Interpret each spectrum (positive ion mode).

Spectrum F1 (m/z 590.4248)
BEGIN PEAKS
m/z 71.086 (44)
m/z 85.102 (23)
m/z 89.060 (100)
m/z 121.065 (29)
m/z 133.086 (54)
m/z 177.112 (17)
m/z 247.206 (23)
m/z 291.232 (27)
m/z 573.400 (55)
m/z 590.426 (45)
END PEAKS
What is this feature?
Composition C31H60NO9+; not identified further. RT 1.3 min.
Fragment ions: 71.086 = C5H11+; 85.102 = C6H13+; 121.065 = C8H9O+; 247.206 = C17H27O+; 291.232 = C19H31O2+; 573.400 = C31H57O9+ (loss of NH3); 590.426 = C31H60NO9+ precursor

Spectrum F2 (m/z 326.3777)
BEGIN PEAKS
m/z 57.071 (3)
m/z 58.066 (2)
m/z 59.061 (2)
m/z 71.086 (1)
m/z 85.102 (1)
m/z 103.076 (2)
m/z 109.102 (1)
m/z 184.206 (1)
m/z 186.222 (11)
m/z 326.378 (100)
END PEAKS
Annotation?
[M]+ of C22H48N: Didecyl-dimethylammonium, CCCCCCCCCC[N+](C)(C)CCCCCCCCCC, or an isomer much like it. Likely class: Organonitrogen compounds. RT 1.4 min.
Fragment ions: 57.071 = C4H9+; 58.066 = C3H8N+; 71.086 = C5H11+; 85.102 = C6H13+; 184.206 = C12H26N+; 186.222 = C12H28N+; 326.378 = C22H48N+ precursor
Structure candidates for C22H48N [M]+, most likely first: 0.94 Didecyl-dimethylammonium, CCCCCCCCCC[N+](C)(C)CCCCCCCCCC; 0.06 something else

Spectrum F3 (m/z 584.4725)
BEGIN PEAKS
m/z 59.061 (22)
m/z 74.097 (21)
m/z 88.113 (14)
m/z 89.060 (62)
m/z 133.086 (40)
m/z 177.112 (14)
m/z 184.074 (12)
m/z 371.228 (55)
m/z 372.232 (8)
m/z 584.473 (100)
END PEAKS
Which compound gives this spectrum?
Composition C30H66NO9+; not identified further. Likely class: Organooxygen compounds. RT 1.5 min.
Fragment ions: 89.060 = C4H9O2+; 133.086 = C6H13O3+; 177.112 = C8H17O4+; 184.074 = C9H12O4+•; 371.228 = C16H35O9+; 584.473 = C30H66NO9+ precursor

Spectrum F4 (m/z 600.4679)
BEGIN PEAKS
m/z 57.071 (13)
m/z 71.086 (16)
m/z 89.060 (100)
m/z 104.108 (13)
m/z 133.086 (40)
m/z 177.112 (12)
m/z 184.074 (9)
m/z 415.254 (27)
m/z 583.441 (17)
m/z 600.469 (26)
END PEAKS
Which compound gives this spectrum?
Composition C30H66NO10+; not identified further. RT 1.6 min.
Fragment ions: 57.071 = C4H9+; 71.086 = C5H11+; 89.060 = C4H9O2+; 133.086 = C6H13O3+; 177.112 = C8H17O4+; 415.254 = C18H39O10+; 583.441 = C30H63O10+ (loss of NH3); 600.469 = C30H66NO10+ precursor

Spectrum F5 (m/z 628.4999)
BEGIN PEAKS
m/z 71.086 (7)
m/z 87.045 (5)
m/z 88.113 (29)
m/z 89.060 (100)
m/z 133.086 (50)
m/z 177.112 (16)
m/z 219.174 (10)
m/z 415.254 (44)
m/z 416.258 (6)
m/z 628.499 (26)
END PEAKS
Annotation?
Ion formula probably C32H70NO10+. RT 2.1 min.
Fragment ions: 71.086 = C5H11+; 87.045 = C4H7O2+; 89.060 = C4H9O2+; 133.086 = C6H13O3+; 177.112 = C8H17O4+; 219.174 = C15H23O+; 415.254 = C18H39O10+; 628.499 = C32H70NO10+ precursor

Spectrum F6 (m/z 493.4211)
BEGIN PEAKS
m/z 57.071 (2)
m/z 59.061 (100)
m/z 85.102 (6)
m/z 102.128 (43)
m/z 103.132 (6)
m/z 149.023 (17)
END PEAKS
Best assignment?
Composition C26H57N2O6+; not identified further. Another ion of the same compound would help confirm this. RT 2.3 min.
Fragment ions: 59.061 = C2H7N2+; 85.102 = C6H13+; 102.128 = C6H16N+

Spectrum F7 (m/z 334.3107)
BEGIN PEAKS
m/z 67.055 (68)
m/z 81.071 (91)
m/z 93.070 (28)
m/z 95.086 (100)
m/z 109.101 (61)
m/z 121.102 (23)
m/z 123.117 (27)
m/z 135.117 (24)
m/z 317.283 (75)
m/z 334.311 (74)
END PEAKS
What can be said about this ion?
Composition C22H40NO+; not identified further. Likely class: Fatty Acyls. RT 2.8 min.
Fragment ions: 67.055 = C5H7+; 81.071 = C6H9+; 93.070 = C7H9+; 95.086 = C7H11+; 109.101 = C8H13+; 121.102 = C9H13+; 123.117 = C9H15+; 135.117 = C10H15+; 317.283 = C22H37O+ (loss of NH3); 334.311 = C22H40NO+ precursor

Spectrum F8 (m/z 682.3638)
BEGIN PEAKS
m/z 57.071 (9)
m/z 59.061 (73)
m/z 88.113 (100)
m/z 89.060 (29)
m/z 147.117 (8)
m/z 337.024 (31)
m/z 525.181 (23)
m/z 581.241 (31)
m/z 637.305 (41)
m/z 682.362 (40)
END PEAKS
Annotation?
Best formula C37H44FN9O3 as [M+H]+; not identified further. RT 3.4 min.
Fragment ions: 57.071 = C4H9+; 59.061 = C2H7N2+; 88.113 = C5H14N+; 147.117 = C11H15+; 525.181 = C27H22FN8O3+; 581.241 = C31H30FN8O3+; 637.305 = C35H38FN8O3+ (loss of C2H7N); 682.362 = C37H45FN9O3+ precursor

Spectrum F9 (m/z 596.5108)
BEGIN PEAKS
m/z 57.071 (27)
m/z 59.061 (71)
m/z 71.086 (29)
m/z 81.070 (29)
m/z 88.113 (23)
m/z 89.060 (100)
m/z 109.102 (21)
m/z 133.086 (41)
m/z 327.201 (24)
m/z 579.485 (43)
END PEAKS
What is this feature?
Composition C32H70NO8+; not identified further. RT 4.2 min.
Fragment ions: 57.071 = C4H9+; 71.086 = C5H11+; 81.070 = C6H9+; 109.102 = C8H13+; 327.201 = C14H31O8+; 579.485 = C32H67O8+ (loss of NH3)

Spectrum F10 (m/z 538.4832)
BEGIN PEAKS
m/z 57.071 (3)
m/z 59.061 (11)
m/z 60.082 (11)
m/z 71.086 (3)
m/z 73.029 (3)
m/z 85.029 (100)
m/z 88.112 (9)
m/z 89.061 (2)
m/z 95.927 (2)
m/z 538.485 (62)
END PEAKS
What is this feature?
Composition C33H64NO4+; not identified further. Likely class: Fatty Acyls. RT 5.1 min.
Fragment ions: 60.082 = C3H10N+; 85.029 = C4H5O2+; 88.112 = C5H14N+; 538.485 = C33H64NO4+ precursor

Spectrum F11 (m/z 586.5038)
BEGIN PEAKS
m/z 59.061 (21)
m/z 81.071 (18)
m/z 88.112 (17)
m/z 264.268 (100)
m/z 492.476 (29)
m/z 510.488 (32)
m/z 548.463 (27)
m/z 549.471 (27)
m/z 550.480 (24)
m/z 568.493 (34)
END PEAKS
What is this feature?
Ion C34H68NO6+, likely [M+H]+ of C34H67NO6; structure open. RT 6.1 min.
Fragment ions: 81.071 = C6H9+; 88.112 = C5H14N+; 264.268 = C18H34N+; 510.488 = C32H64NO3+ (loss of C2H4O3); 568.493 = C34H66NO5+ (loss of H2O)

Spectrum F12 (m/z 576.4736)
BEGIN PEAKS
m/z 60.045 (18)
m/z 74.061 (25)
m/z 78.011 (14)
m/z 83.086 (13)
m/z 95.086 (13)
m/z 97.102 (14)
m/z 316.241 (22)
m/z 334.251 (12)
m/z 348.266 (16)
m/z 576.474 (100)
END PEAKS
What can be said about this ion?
C32H67NO5P+ fits the precursor and fragments; [M+H]+ of C32H66NO5P. Structure not assigned. RT 6.9 min.
Fragment ions: 60.045 = C2H6NO+; 74.061 = C3H8NO+; 83.086 = C6H11+; 95.086 = C7H11+; 97.102 = C7H13+; 334.251 = C17H37NO3P+; 348.266 = C18H39NO3P+; 576.474 = C32H67NO5P+ precursor

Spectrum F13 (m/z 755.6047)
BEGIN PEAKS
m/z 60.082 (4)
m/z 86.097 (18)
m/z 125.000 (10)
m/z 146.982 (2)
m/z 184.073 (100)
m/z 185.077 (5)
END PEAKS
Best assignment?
Lipid SM 38:3;O2 (C43H83N2O6P, [M+H]+); chains and positions are not fixed. RT 7.3 min.
Fragment ions: 86.097 = C5H12N+; 125.000 = C2H6O4P+; 184.073 = C5H15NO4P+

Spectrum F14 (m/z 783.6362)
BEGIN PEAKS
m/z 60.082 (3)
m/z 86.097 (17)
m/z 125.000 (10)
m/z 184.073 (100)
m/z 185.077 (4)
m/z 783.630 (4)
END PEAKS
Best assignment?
SM 40:3;O2, C45H87N2O6P, [M+H]+; sphingomyelin by its class-specific fragments. Only the total of carbons and double bonds is known. RT 9.1 min.
Fragment ions: 86.097 = C5H12N+; 125.000 = C2H6O4P+; 184.073 = C5H15NO4P+

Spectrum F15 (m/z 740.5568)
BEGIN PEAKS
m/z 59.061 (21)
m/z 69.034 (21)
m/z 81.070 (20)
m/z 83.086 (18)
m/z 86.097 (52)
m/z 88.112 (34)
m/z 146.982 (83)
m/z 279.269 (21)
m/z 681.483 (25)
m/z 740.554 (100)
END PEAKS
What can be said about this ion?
Ion C40H80NNaO7P+, likely [M+Na]+ of C40H80NO7P; structure open. Likely class: Glycerophospholipids. RT 9.3 min.
Fragment ions: 69.034 = C4H5O+; 81.070 = C6H9+; 83.086 = C6H11+; 86.097 = C5H12N+; 88.112 = C5H14N+; 146.982 = C2H5NaO4P+; 681.483 = C37H71NaO7P+ (loss of C3H9N); 740.554 = C40H80NNaO7P+ precursor

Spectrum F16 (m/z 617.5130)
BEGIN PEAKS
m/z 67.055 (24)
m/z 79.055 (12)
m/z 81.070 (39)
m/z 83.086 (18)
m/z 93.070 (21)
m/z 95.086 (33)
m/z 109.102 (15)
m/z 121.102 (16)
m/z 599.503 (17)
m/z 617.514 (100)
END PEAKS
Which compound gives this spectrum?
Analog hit: DG 36:2 | [M+H]+ | delta -4.0313 | -H4. Ion C39H69O5+, neutral C39H68O5. The scaffold is a hypothesis. RT 9.4 min.
Fragment ions: 67.055 = C5H7+; 79.055 = C6H7+; 81.070 = C6H9+; 83.086 = C6H11+; 93.070 = C7H9+; 95.086 = C7H11+; 109.102 = C8H13+; 121.102 = C9H13+; 617.514 = C39H69O5+ precursor

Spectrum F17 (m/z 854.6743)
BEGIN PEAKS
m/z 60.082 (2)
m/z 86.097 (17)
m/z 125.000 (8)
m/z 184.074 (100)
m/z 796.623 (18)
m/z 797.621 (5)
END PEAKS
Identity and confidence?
Unknown. RT 10.0 min.

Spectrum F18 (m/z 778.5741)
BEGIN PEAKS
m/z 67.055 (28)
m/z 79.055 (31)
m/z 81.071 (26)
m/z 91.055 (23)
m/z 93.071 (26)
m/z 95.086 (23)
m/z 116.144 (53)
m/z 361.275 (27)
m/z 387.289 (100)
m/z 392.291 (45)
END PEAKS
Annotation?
Composition C45H81NO7P+; not identified further. Likely class: Glycerophospholipids. RT 10.1 min.
Fragment ions: 67.055 = C5H7+; 79.055 = C6H7+; 81.071 = C6H9+; 91.055 = C7H7+; 93.071 = C7H9+; 95.086 = C7H11+; 116.144 = C7H18N+; 361.275 = C23H37O3+; 387.289 = C25H39O3+; 392.291 = C24H40O4+•

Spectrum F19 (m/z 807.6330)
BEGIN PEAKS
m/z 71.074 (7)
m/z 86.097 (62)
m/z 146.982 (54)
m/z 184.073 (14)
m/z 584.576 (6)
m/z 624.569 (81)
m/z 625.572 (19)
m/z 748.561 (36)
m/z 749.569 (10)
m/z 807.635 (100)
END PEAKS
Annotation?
Composition C45H89N2NaO6P+; not identified further. Likely class: Sphingolipids. RT 10.4 min.
Fragment ions: 86.097 = C5H12N+; 146.982 = C2H5NaO4P+; 748.561 = C42H80NNaO6P+ (loss of C3H9N); 807.635 = C45H89N2NaO6P+ precursor

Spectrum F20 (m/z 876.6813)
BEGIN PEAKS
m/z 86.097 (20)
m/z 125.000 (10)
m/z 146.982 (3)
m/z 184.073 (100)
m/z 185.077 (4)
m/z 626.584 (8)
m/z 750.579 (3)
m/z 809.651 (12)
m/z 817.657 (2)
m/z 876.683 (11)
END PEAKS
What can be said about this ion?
Lipid PC O-44:6 (C52H94NO7P, [M+H]+); chains and positions are not fixed. RT 10.9 min.
Fragment ions: 86.097 = C5H12N+; 125.000 = C2H6O4P+; 184.073 = C5H15NO4P+; 809.651 = C51H88NO4P+•; 876.683 = C52H95NO7P+ precursor

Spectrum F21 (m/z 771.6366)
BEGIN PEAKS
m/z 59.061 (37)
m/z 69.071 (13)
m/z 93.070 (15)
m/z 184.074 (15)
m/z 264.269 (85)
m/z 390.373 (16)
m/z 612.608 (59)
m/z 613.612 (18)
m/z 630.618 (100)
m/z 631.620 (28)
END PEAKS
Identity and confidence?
Composition C44H88N2O6P+; not identified further. Likely class: Organic phosphoric acids and derivatives. RT 11.0 min.
Fragment ions: 59.061 = C2H7N2+; 69.071 = C5H9+; 93.070 = C7H9+; 184.074 = C5H15NO4P+; 264.269 = C18H34N+; 390.373 = C26H48NO+; 630.618 = C42H80NO2+

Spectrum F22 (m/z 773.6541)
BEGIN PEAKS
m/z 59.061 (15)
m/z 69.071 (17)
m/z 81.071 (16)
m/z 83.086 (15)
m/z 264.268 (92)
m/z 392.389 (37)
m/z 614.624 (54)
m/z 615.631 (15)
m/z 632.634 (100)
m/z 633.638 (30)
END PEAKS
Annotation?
Composition C44H90N2O6P+; not identified further. RT 11.4 min.
Fragment ions: 59.061 = C2H7N2+; 69.071 = C5H9+; 81.071 = C6H9+; 83.086 = C6H11+; 264.268 = C18H34N+; 392.389 = C26H50NO+; 614.624 = C42H80NO+; 632.634 = C42H82NO2+

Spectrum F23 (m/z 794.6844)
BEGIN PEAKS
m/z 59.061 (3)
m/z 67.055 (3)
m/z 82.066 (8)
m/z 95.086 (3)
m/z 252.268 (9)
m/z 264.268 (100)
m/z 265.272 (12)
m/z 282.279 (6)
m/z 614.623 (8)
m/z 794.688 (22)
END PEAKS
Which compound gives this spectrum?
Ion C48H92NO7+, likely [M+H-H2O]+ of C48H93NO8; structure open. RT 11.4 min.
Fragment ions: 82.066 = C5H8N+; 252.268 = C17H34N+; 264.268 = C18H34N+; 282.279 = C18H36NO+; 614.623 = C42H80NO+; 794.688 = C48H92NO7+ precursor

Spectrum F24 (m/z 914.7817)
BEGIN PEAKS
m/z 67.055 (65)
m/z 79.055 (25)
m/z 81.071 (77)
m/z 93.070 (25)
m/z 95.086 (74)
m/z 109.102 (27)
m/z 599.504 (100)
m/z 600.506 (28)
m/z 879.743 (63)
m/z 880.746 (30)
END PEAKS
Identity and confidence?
Composition C57H104NO7+; not identified further. RT 11.6 min.
Fragment ions: 67.055 = C5H7+; 79.055 = C6H7+; 81.071 = C6H9+; 93.070 = C7H9+; 95.086 = C7H11+; 109.102 = C8H13+; 599.504 = C39H67O4+; 879.743 = C57H99O6+ (loss of H2O + NH3)

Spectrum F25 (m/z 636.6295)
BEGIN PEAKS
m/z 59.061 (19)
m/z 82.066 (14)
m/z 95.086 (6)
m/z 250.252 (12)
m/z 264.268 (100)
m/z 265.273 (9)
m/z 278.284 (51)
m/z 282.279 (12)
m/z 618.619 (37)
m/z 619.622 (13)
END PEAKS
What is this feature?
ceramide; Cer 41:1;O2; C41H81NO3; [M+H]+. Sum composition; the individual chains are not resolved. RT 11.6 min.
Fragment ions: 82.066 = C5H8N+; 95.086 = C7H11+; 264.268 = C18H34N+; 278.284 = C19H36N+; 282.279 = C18H36NO+; 618.619 = C41H80NO2+ (loss of H2O)

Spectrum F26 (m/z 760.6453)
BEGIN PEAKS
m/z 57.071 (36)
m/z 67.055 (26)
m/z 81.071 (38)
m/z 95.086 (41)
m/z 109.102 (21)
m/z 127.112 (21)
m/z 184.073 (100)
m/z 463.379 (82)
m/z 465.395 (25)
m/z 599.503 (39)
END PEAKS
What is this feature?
Precursor ion composition C47H86NO6+; no structure assigned. RT 11.6 min.
Fragment ions: 57.071 = C4H9+; 67.055 = C5H7+; 81.071 = C6H9+; 95.086 = C7H11+; 109.102 = C8H13+; 127.112 = C8H15O+; 184.073 = C9H12O4+•; 463.379 = C29H51O4+; 465.395 = C29H53O4+; 599.503 = C39H67O4+

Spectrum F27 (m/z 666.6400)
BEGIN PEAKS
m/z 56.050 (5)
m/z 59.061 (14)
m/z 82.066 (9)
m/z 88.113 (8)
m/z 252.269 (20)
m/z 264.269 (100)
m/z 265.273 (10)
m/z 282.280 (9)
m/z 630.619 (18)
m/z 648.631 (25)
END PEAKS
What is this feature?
[M+H]+ of C42H83NO4. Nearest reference: Cer 42:1;O3; the fit is partial. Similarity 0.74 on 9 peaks. RT 11.7 min.
Fragment ions: 252.269 = C17H34N+; 264.269 = C18H34N+; 282.280 = C18H36NO+; 630.619 = C42H80NO2+ (loss of 2 H2O); 648.631 = C42H82NO3+ (loss of H2O)

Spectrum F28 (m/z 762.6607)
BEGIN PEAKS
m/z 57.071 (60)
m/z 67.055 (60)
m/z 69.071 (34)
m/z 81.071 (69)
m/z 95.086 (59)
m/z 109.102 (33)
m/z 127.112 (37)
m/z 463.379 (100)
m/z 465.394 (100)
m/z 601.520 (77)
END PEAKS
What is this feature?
Composition C47H88NO6+; not identified further. Likely class: Glycerolipids. RT 11.9 min.
Fragment ions: 57.071 = C4H9+; 67.055 = C5H7+; 69.071 = C5H9+; 81.071 = C6H9+; 95.086 = C7H11+; 109.102 = C8H13+; 127.112 = C8H15O+; 463.379 = C29H51O4+; 465.394 = C29H53O4+; 601.520 = C39H69O4+

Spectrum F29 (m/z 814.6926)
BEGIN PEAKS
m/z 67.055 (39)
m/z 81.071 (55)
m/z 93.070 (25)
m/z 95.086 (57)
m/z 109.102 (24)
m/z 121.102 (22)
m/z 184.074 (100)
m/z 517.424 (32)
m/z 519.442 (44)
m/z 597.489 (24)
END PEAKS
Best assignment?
Formula only (level 4): ion C51H92NO6+; adduct uncertain. RT 12.0 min.
Fragment ions: 67.055 = C5H7+; 81.071 = C6H9+; 93.070 = C7H9+; 95.086 = C7H11+; 109.102 = C8H13+; 121.102 = C9H13+; 184.074 = C9H12O4+•; 517.424 = C33H57O4+; 519.442 = C33H59O4+; 597.489 = C39H65O4+

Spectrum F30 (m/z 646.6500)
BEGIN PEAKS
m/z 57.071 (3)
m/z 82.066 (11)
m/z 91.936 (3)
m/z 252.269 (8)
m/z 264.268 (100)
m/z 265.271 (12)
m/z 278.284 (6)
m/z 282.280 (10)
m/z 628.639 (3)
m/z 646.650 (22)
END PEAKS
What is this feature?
Fragments are those of a ceramide. Mass fits Cer 18:1;O2/25:0, C43H85NO3, as [M+H-H2O]+. RT 12.0 min.
Fragment ions: 82.066 = C5H8N+; 252.269 = C17H34N+; 264.268 = C18H34N+; 278.284 = C19H36N+; 282.280 = C18H36NO+; 646.650 = C43H84NO2+ precursor

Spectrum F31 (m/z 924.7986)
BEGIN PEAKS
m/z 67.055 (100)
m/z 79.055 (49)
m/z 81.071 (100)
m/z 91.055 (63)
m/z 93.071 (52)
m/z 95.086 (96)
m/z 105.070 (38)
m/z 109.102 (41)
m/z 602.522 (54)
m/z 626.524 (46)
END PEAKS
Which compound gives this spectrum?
Ion formula probably C59H106NO6+. RT 12.7 min.
Fragment ions: 67.055 = C5H7+; 79.055 = C6H7+; 81.071 = C6H9+; 91.055 = C7H7+; 93.071 = C7H9+; 95.086 = C7H11+; 105.070 = C8H9+; 109.102 = C8H13+

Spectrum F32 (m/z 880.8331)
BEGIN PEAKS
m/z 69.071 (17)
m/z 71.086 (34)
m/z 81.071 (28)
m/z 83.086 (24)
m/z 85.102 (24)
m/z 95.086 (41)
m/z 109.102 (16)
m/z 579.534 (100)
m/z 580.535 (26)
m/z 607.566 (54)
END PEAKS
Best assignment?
Composition C55H110NO6+; not identified further. Likely class: Glycerolipids. RT 13.8 min.
Fragment ions: 69.071 = C5H9+; 71.086 = C5H11+; 81.071 = C6H9+; 83.086 = C6H11+; 85.102 = C6H13+; 95.086 = C7H11+; 109.102 = C8H13+; 579.534 = C37H71O4+; 607.566 = C39H75O4+

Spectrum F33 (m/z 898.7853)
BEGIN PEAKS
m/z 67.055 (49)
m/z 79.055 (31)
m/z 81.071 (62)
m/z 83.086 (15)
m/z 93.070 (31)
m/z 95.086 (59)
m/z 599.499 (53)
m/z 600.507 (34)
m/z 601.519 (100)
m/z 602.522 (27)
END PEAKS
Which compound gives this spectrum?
Ion C57H104NO6+, likely [M+NH4]+ of C57H100O6; structure open. RT 14.7 min.
Fragment ions: 67.055 = C5H7+; 79.055 = C6H7+; 81.071 = C6H9+; 83.086 = C6H11+; 93.070 = C7H9+; 95.086 = C7H11+; 601.519 = C39H69O4+

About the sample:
Organism or sample type: Homo sapiens
Extract: chloroform/methanol (2:1)
Material: plasma
Dataset: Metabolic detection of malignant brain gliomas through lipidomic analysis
